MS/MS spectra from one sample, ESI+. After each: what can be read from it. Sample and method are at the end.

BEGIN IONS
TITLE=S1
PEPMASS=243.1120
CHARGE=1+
86.096 87
155.061 37 C10H7N2+
225.102 460 C14H13N2O+
226.106 67
243.112 999 C14H15N2O2+ (precursor)
END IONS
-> Best ion formula, uncertain: C14H15N2O2+. Confidence 0.80. RT 2.4 min.

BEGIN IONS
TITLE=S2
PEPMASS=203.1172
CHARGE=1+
84.080 18 C5H10N+
120.082 20
130.089 25
134.058 105
156.082 17
158.060 18 C10H8NO+
161.070 99 C9H9N2O+
169.075 21 C11H9N2+
185.111 21
187.087 132 C11H11N2O+
188.093 42 C11H12N2O+•
193.058 17
198.122 17
203.117 999 C12H15N2O+ (precursor)
END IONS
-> Ion formula C12H15N2O+; adduct and structure open. Confidence 0.97. RT 2.4 min.

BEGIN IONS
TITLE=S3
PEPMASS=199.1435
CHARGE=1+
85.065 53 C5H9O+
115.087 745 C5H11N2O+
116.090 36
181.132 335 C10H17N2O+
199.143 999 C10H19N2O2+ (precursor)
END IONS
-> Ion C10H19N2O2+, likely [M+H]+ of C10H18N2O2; structure open. Likely class: Carboxylic acids and derivatives. Confidence 0.93. RT 2.3 min.
Ranked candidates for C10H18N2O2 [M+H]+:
3-methyl-N-(2-oxopiperidin-3-yl)butanamide, CC(C)CC(=O)NC1CCCNC1=O (0.17)
CCCCC(=O)NC1CCCNC1=O (in silico) (0.06)
not listed (0.77)

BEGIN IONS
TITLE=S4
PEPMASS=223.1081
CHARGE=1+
86.096 90 C5H12N+
87.098 94
103.038 157 C4H7O3+
114.050 94
120.080 999 C8H10N+
150.135 120
151.089 97
152.029 90
152.909 94
159.969 90
178.012 147
179.127 180
199.074 227
223.106 220 C11H15N2O3+ (precursor)
END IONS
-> Ion C11H15N2O3+, likely [M+H]+ of C11H14N2O3; structure open. Likely class: Carboxylic acids and derivatives. Confidence 0.90. RT 1.1 min.
Ranked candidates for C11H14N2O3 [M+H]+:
Glycyl-phenylalanine, NCC(=O)NC(Cc1ccccc1)C(=O)O (0.10)
not listed (0.90)

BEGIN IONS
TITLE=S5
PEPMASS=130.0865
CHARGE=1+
78.081 32
84.081 390 C5H10N+
85.063 36
86.097 333 C5H12N+
95.049 36 C6H7O+
97.024 41
113.059 144 C6H9O2+
122.060 41
130.085 999 C6H12NO2+ (precursor)
END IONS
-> Ion formula C6H12NO2+; adduct and structure open. Confidence 1.00. RT 0.5 min.

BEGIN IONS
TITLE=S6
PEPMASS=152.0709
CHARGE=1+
82.030 26
92.047 22
94.061 32
101.028 20
106.067 20
109.052 35 C6H7NO+•
110.060 225 C6H8NO+
111.063 102
112.072 32
125.963 23
134.053 19
140.021 23
152.069 999 C8H10NO2+ (precursor)
END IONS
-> Ion C8H10NO2+, likely [M+H]+ of C8H9NO2; structure open. Confidence 0.91. RT 1.0 min.
Ranked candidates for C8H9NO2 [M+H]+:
3-Acetamidophenol, CC(=O)Nc1cccc(O)c1 (0.17)
not listed (0.83)

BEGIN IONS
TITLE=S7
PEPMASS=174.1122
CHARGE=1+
85.065 281 C5H9O+
90.055 999 C3H8NO2+
102.091 42 C5H12NO+
156.101 457 C8H14NO2+
174.112 640 C8H16NO3+ (precursor)
END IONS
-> Ion C8H16NO3+, likely [M+H]+ of C8H15NO3; structure open. Confidence 0.97. RT 1.9 min.

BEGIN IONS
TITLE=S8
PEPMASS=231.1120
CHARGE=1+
117.056 31 C8H7N+•
130.066 45
144.078 25
154.064 29 C11H8N+
158.096 258 C11H12N+
159.099 27
168.081 49 C12H10N+
170.081 79
171.090 24
186.091 29 C12H12NO+
213.104 192
214.086 104 C13H12NO2+
229.098 56
231.112 999 C13H15N2O2+ (precursor)
END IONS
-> Ion formula C13H15N2O2+; adduct and structure open. Confidence 1.00. RT 2.2 min.
Ranked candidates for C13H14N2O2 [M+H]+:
Tetrahydroharman-3-carboxylic acid, CC1NC(C(=O)O)Cc2c1[nH]c1ccccc21 (0.14)
not listed (0.86)

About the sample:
Sample origin: Homo sapiens
Acquired on: maXis
Study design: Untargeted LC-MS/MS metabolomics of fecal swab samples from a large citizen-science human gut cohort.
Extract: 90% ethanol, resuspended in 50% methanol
Clinical group: unhealthy (not otherwise specified)
Material: feces
Project: AmericanGut3K dataset
Keywords: Fecal
